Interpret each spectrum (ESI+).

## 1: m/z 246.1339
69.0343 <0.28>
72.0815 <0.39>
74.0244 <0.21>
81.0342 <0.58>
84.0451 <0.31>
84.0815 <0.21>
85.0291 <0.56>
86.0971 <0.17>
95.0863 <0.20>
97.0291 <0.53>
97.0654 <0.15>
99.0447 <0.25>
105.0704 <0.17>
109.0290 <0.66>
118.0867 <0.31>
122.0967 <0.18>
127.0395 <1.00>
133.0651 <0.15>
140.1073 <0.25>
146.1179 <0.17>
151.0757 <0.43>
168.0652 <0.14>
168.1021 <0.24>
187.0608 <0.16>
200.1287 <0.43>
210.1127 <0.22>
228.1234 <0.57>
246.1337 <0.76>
Ion formula C11H20NO5+; adduct and structure open. Confidence 0.99. Retention 1.1 min.
Peak assignments: 69.0343 = C4H5O+; 72.0815 = C4H10N+; 74.0244 = C2H4NO2+; 81.0342 = C5H5O+; 84.0451 = C4H6NO+; 84.0815 = C5H10N+; 85.0291 = C4H5O2+; 86.0971 = C5H12N+; 95.0863 = C7H11+; 97.0291 = C5H5O2+; 97.0654 = C6H9O+; 99.0447 = C5H7O2+; 105.0704 = C8H9+; 109.0290 = C6H5O2+; 118.0867 = C5H12NO2+; 122.0967 = C8H12N+; 127.0395 = C6H7O3+; 133.0651 = C9H9O+; 140.1073 = C8H14NO+; 146.1179 = C7H16NO2+; 151.0757 = C9H11O2+; 168.1021 = C9H14NO2+; 187.0608 = C8H11O5+; 200.1287 = C10H18NO3+; 210.1127 = C11H16NO3+; 228.1234 = C11H18NO4+; 246.1337 = precursor

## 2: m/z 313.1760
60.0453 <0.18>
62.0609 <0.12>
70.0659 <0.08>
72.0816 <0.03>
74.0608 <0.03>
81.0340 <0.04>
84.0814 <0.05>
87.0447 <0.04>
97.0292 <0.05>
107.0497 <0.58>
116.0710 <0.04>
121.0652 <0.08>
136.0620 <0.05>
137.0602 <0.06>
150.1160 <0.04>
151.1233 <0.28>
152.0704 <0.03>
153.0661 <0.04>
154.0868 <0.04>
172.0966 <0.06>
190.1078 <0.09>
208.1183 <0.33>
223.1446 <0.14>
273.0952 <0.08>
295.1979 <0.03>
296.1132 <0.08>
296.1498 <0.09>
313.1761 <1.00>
Ion formula probably C15H25N2O5+. Confidence 0.65. Retention 1.1 min.
Peak assignments: 60.0453 = C2H6NO+; 62.0609 = C2H8NO+; 70.0659 = C4H8N+; 72.0816 = C4H10N+; 74.0608 = C3H8NO+; 81.0340 = C5H5O+; 84.0814 = C5H10N+; 87.0447 = C4H7O2+; 97.0292 = C5H5O2+; 107.0497 = C7H7O+; 116.0710 = C5H10NO2+; 121.0652 = C8H9O+; 137.0602 = C8H9O2+; 151.1233 = C9H15N2+; 152.0704 = C8H10NO2+; 153.0661 = C7H9N2O2+; 154.0868 = C8H12NO2+; 172.0966 = C8H14NO3+; 190.1078 = C8H16NO4+; 208.1183 = C8H18NO5+; 223.1446 = C12H19N2O2+; 296.1498 = C15H22NO5+; 313.1761 = precursor

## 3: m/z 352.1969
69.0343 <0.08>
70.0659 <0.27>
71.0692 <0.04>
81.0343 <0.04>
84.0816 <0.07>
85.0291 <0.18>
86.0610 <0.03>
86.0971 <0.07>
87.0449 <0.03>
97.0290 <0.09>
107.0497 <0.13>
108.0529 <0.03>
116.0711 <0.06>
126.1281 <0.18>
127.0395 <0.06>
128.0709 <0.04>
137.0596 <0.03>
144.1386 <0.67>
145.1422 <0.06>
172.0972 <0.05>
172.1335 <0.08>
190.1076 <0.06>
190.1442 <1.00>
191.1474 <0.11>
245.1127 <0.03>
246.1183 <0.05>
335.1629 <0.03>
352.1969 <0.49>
Ion formula C15H30NO8+; adduct and structure open. Confidence 0.99. Retention 1.1 min.
Peak assignments: 69.0343 = C4H5O+; 70.0659 = C4H8N+; 84.0816 = C5H10N+; 85.0291 = C4H5O2+; 86.0971 = C5H12N+; 97.0290 = C5H5O2+; 107.0497 = C7H7O+; 116.0711 = C5H10NO2+; 126.1281 = C8H16N+; 127.0395 = C6H7O3+; 128.0709 = C6H10NO2+; 144.1386 = C8H18NO+; 172.0972 = C8H14NO3+; 172.1335 = C9H18NO2+; 190.1076 = C8H16NO4+; 190.1442 = C9H20NO3+; 352.1969 = precursor

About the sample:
Organism or sample type: Cyrtopodium glutiniferum
Instrument: Q Exactive Plus
Preparation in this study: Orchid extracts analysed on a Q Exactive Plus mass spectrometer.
Dataset: Cyrtopodium glutiniferum Atlantic Forest
Repository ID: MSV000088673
